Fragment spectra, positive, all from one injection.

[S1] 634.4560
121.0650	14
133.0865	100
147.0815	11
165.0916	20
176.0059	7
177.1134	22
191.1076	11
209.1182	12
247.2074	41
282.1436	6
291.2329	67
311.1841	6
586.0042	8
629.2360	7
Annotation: Nonoxynol-9, CCCCCCCCCc1ccc(OCCOCCOCCOCCOCCOCCOCCOCCOCCO)cc1 or a close isomer (C33H60O10, [M+NH4]+). Class: Phenol ethers. Retention time: 546 s.
Fragment ions: 121.0650: C8H9O+; 133.0865: C6H13O3+; 147.0815: C10H11O+; 165.0916: C10H13O2+; 177.1134: C8H17O4+; 191.1076: C12H15O2+; 209.1182: C12H17O3+; 247.2074: C17H27O+; 291.2329: C19H31O2+
Candidates for C33H60O10 [M+NH4]+, with the chance of each: Nonoxynol-9, CCCCCCCCCc1ccc(OCCOCCOCCOCCOCCOCCOCCOCCOCCO)cc1 (0.32); CCC(C)CC(C)(CC)c1ccc(OCCOCCOCCOCCOCCOCCOCCOCCOCCO)cc1 (0.06); CCC(C)CCC(CC)c1ccc(OCCOCCOCCOCCOCCOCCOCCOCCOCCO)cc1 (0.05); CCCCCCC(C)(C)c1ccc(OCCOCCOCCOCCOCCOCCOCCOCCOCCO)cc1 (0.04); none of these (0.53)

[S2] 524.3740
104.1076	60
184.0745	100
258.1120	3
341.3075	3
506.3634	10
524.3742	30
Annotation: Level 3: LPC 18:0 | C26H54NO7P | [M+H]+. The spectrum gives chain length, not branching or attachment site. Retention time: 555 s.
Fragment ions: 104.1076: C5H14NO+; 184.0745: C5H15NO4P+; 506.3634: C26H53NO6P+ (loss of H2O); 524.3742: C26H55NO7P+ (precursor)

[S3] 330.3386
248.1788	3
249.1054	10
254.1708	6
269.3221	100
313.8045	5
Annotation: The ion is C20H44NO2+. Retention time: 557 s.
Fragment ions: 269.3221: C19H41+ (loss of CH3NO2)
Candidates for C20H40O2 [M+NH4]+, with the chance of each: eicosanoate, CCCCCCCCCCCCCCCCCCCC(=O)O (0.49); ethyl stearate, CCCCCCCCCCCCCCCCCC(=O)OCC (0.07); Decyl decanoate, CCCCCCCCCCOC(=O)CCCCCCCCC (0.04); none of these (0.40)

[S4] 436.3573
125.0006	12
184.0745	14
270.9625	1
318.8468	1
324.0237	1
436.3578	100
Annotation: The ion is C23H51NO4P+. Retention time: 565 s.
Fragment ions: 125.0006: C2H6O4P+; 184.0745: C5H15NO4P+; 436.3578: C23H51NO4P+ (precursor)
Candidates, with the chance of each: 2-[hydroxy(octadecoxy)phosphoryl]oxyethyl-trimethylazanium, CCCCCCCCCCCCCCCCCCOP(=O)([O-])OCC[N+](C)(C)C as [M+H]+ (0.28); CCCCCCCCCCCCCCCCC(C)OP(=O)(O)OCC[N+](C)(C)C as [M]+ (0.07); CCCCCCCCCCCOP(=O)([O-])OCC[N+](C)(C)CCCCCCCC as [M+H]+ (0.06); CCCCCCCCCCCCCCC(CCC)OP(=O)(O)OCC[N+](C)(C)C as [M]+ (0.06); none of these (0.53)

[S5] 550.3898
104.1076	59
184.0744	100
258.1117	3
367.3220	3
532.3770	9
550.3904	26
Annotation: lysophosphatidylcholine; LPC 20:1; C28H56NO7P; [M+H]+. The chain is known only by its carbons and double bonds. Retention time: 570 s.
Fragment ions: 104.1076: C5H14NO+; 184.0744: C5H15NO4P+; 550.3904: C28H57NO7P+ (precursor)

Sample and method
Organism or sample type: Homo sapiens
Instrument: LTQ Orbitrap Velos
Sample: material: cells; strain: HEK293T; time: 48 h
Data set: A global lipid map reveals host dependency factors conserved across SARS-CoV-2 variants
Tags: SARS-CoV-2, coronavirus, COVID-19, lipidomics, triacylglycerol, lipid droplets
